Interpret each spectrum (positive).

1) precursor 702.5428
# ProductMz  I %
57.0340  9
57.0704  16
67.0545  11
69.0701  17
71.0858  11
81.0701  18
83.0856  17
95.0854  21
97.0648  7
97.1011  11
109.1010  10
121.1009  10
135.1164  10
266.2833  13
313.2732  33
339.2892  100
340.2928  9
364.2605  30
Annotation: The ion is C39H77NO7P+. Class: Glycerophospholipids. RT 6.3 min.
Assigned peaks: 364.2605 C18H39NO4P+ | 339.2892 C21H39O3+ | 313.2732 C19H37O3+ | 266.2833 C18H36N+ | 135.1164 C10H15+ | 121.1009 C9H13+ | 109.1010 C8H13+ | 97.1011 C7H13+ | 97.0648 C6H9O+ | 95.0854 C7H11+ | 83.0856 C6H11+ | 81.0701 C6H9+ | 71.0858 C5H11+ | 69.0701 C5H9+ | 67.0545 C5H7+ | 57.0704 C4H9+ | 57.0340 C3H5O+

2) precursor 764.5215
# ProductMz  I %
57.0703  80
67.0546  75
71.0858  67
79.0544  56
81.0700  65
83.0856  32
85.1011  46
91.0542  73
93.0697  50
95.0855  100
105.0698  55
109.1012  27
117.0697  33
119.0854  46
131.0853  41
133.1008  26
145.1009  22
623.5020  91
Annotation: [M+H]+ of PE 38:6, C43H74NO8P (rule-based lipid annotation). Sum composition; the individual chains are not resolved. RT 6.4 min.
Assigned peaks: 145.1009 C11H13+ | 133.1008 C10H13+ | 131.0853 C10H11+ | 119.0854 C9H11+ | 117.0697 C9H9+ | 109.1012 C8H13+ | 105.0698 C8H9+ | 95.0855 C7H11+ | 93.0697 C7H9+ | 91.0542 C7H7+ | 85.1011 C6H13+ | 83.0856 C6H11+ | 81.0700 C6H9+ | 79.0544 C6H7+ | 71.0858 C5H11+ | 67.0546 C5H7+ | 57.0703 C4H9+

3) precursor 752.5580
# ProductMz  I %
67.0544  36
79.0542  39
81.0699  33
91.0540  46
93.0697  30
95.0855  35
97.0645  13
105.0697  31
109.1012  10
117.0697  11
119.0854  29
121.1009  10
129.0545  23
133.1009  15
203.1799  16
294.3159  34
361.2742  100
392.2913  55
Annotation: The ion is C43H79NO7P+. Class: Glycerophospholipids. RT 6.8 min.
Assigned peaks: 392.2913 C20H43NO4P+ | 361.2742 C23H37O3+ | 294.3159 C20H40N+ | 203.1799 C15H23+ | 133.1009 C10H13+ | 129.0545 C6H9O3+ | 121.1009 C9H13+ | 119.0854 C9H11+ | 117.0697 C9H9+ | 109.1012 C8H13+ | 105.0697 C8H9+ | 97.0645 C6H9O+ | 95.0855 C7H11+ | 93.0697 C7H9+ | 91.0540 C7H7+ | 81.0699 C6H9+ | 79.0542 C6H7+ | 67.0544 C5H7+

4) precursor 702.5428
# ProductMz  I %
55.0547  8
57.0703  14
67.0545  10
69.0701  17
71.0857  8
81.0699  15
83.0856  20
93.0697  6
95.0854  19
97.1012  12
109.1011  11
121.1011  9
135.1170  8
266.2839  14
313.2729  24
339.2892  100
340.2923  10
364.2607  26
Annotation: The ion is C39H77NO7P+. Class: Glycerophospholipids. RT 6.8 min.
Assigned peaks: 364.2607 C18H39NO4P+ | 339.2892 C21H39O3+ | 313.2729 C19H37O3+ | 266.2839 C18H36N+ | 135.1170 C10H15+ | 121.1011 C9H13+ | 109.1011 C8H13+ | 97.1012 C7H13+ | 95.0854 C7H11+ | 93.0697 C7H9+ | 83.0856 C6H11+ | 81.0699 C6H9+ | 71.0857 C5H11+ | 69.0701 C5H9+ | 67.0545 C5H7+ | 57.0703 C4H9+ | 55.0547 C4H7+

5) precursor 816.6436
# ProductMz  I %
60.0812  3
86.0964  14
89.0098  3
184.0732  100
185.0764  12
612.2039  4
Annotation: Lipid: PC 38:1 (C46H90NO8P, [M+H]+). RT 10.5 min.
Assigned peaks: 184.0732 C5H15NO4P+ | 86.0964 C5H12N+

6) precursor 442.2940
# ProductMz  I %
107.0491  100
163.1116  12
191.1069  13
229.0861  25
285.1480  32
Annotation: Ion C27H40NO4+, likely [M+NH4]+ of C27H36O4; structure open. RT 10.7 min.
Assigned peaks: 285.1480 C18H21O3+ | 229.0861 C14H13O3+ | 191.1069 C12H15O2+ | 163.1116 C11H15O+ | 107.0491 C7H7O+

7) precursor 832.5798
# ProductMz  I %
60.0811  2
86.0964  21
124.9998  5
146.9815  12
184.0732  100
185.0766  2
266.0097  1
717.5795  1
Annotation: Ion C48H83NO8P+, likely [M+H]+ of C48H82NO8P; structure open. Class: Glycerophospholipids. RT 10.8 min.
Assigned peaks: 184.0732 C5H15NO4P+ | 124.9998 C2H6O4P+ | 86.0964 C5H12N+

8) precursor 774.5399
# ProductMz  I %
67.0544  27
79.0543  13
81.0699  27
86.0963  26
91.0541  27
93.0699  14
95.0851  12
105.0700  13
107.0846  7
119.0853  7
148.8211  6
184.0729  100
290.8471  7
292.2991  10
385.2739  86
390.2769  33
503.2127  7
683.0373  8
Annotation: The ion is C45H77NO7P+. Class: Glycerophospholipids. RT 10.8 min.
Assigned peaks: 385.2739 C25H37O3+ | 292.2991 C20H38N+ | 184.0729 C5H15NO4P+ | 119.0853 C9H11+ | 107.0846 C8H11+ | 105.0700 C8H9+ | 95.0851 C7H11+ | 93.0699 C7H9+ | 91.0541 C7H7+ | 86.0963 C5H12N+ | 81.0699 C6H9+ | 79.0543 C6H7+ | 67.0544 C5H7+

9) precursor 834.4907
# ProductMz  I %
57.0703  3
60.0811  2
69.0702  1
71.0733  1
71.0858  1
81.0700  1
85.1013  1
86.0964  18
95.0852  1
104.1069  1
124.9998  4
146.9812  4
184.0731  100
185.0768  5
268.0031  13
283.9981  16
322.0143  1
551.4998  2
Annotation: No annotation. RT 10.8 min.

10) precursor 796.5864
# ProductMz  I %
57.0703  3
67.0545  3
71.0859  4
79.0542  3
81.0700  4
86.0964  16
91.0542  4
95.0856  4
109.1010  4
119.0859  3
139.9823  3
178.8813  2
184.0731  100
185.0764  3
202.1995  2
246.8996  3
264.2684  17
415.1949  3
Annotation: The ion is C45H83NO8P+. Class: Glycerophospholipids. RT 10.9 min.
Assigned peaks: 264.2684 C18H34N+ | 184.0731 C5H15NO4P+ | 109.1010 C8H13+ | 95.0856 C7H11+ | 91.0542 C7H7+ | 86.0964 C5H12N+ | 81.0700 C6H9+

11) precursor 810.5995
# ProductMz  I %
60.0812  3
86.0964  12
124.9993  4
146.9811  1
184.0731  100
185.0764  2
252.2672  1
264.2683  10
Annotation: [M+H]+ of PC 38:4, C46H84NO8P (rule-based lipid annotation). Only the total of carbons and double bonds is known. RT 11.2 min.
Assigned peaks: 264.2683 C18H34N+ | 184.0731 C5H15NO4P+ | 124.9993 C2H6O4P+ | 86.0964 C5H12N+

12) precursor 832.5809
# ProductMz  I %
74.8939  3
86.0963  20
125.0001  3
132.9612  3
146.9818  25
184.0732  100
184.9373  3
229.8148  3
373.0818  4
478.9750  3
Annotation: Ion C48H83NO8P+, likely [M+H]+ of C48H82NO8P; structure open. RT 11.3 min.
Assigned peaks: 184.0732 C5H15NO4P+ | 86.0963 C5H12N+

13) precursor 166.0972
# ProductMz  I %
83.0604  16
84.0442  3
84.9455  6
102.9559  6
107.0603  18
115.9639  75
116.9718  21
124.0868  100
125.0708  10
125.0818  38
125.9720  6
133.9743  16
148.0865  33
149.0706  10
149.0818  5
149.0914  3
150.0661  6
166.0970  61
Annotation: Ion C8H12N3O+, likely [M+H]+ of C8H11N3O; structure open. RT 11.4 min.
Assigned peaks: 166.0970 C8H12N3O+ (precursor) | 150.0661 C7H8N3O+ | 149.0706 C8H9N2O+ | 148.0865 C8H10N3+ | 125.0708 C6H9N2O+ | 124.0868 C6H10N3+ | 107.0603 C6H7N2+ | 83.0604 C4H7N2+

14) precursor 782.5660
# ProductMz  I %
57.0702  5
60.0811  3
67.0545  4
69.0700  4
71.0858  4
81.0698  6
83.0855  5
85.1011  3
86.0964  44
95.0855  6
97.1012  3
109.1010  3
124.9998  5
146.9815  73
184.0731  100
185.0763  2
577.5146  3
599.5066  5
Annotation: The ion is C42H82NNaO8P+. RT 11.4 min.
Assigned peaks: 599.5066 C39H67O4+ | 146.9815 C2H5NaO4P+ | 95.0855 C7H11+ | 86.0964 C5H12N+ | 83.0855 C6H11+ | 81.0698 C6H9+ | 69.0700 C5H9+ | 67.0545 C5H7+ | 57.0702 C4H9+

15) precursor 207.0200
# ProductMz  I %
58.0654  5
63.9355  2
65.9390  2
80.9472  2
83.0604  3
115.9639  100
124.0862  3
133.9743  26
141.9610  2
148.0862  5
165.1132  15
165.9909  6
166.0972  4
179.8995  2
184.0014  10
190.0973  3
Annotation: No annotation. RT 11.9 min.

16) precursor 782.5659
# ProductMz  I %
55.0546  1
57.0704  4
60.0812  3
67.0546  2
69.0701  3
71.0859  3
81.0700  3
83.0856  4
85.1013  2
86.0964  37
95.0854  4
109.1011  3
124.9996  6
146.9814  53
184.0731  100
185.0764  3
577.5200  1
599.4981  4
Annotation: The ion is C42H82NNaO8P+. Class: Glycerophospholipids. RT 11.9 min.
Assigned peaks: 146.9814 C2H5NaO4P+ | 95.0854 C7H11+ | 86.0964 C5H12N+

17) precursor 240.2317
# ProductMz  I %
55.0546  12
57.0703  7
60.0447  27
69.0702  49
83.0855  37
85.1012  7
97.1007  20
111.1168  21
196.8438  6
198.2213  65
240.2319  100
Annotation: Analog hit: N-(10-hydroxy-10-methylundecyl)acetamide | CC(=O)NCCCCCCCCCC(C)(C)O | [M+H-H2O]+ | delta +14.0157 | +CH2. That gives C15H30NO+. Likely change: one more CH2 (methylated form or homolog). Treat the relationship as a lead only. RT 14.0 min.
Assigned peaks: 240.2319 C15H30NO+ (precursor) | 198.2213 C13H28N+ | 111.1168 C8H15+ | 97.1007 C7H13+ | 85.1012 C6H13+ | 83.0855 C6H11+ | 69.0702 C5H9+ | 60.0447 C2H6NO+ | 57.0703 C4H9+ | 55.0546 C4H7+

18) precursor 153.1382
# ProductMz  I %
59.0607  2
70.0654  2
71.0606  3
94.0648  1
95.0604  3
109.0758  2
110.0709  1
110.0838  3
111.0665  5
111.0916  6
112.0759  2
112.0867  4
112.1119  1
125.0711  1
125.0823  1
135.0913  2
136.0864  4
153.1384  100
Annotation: The ion is C9H17N2+. RT 14.0 min.
Assigned peaks: 153.1384 C9H17N2+ (precursor) | 112.1119 C7H14N+ | 111.0916 C6H11N2+ | 109.0758 C6H9N2+ | 95.0604 C5H7N2+ | 94.0648 C6H8N+ | 71.0606 C3H7N2+ | 70.0654 C4H8N+ | 59.0607 C2H7N2+

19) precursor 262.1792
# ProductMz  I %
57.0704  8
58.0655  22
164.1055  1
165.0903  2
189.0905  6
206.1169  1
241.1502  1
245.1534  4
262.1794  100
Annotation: The ion is C16H24NO2+. RT 14.1 min.
Assigned peaks: 262.1794 C16H24NO2+ (precursor) | 245.1534 C16H21O2+ | 206.1169 C12H16NO2+ | 189.0905 C12H13O2+ | 165.0903 C10H13O2+ | 58.0655 C3H8N+ | 57.0704 C4H9+

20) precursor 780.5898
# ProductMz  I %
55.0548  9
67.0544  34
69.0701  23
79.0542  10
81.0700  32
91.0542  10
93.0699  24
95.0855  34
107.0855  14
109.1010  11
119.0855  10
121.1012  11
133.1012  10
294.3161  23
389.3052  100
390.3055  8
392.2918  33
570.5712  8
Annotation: The ion is C45H83NO7P+. Class: Glycerophospholipids. RT 14.5 min.
Assigned peaks: 392.2918 C20H43NO4P+ | 389.3052 C25H41O3+ | 294.3161 C20H40N+ | 133.1012 C10H13+ | 121.1012 C9H13+ | 119.0855 C9H11+ | 109.1010 C8H13+ | 107.0855 C8H11+ | 95.0855 C7H11+ | 93.0699 C7H9+ | 91.0542 C7H7+ | 81.0700 C6H9+ | 79.0542 C6H7+ | 69.0701 C5H9+ | 67.0544 C5H7+ | 55.0548 C4H7+

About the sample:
Instrument: Q Exactive
Run type: blank
Study: ABX 3D Mouse Plates 22-28
Repository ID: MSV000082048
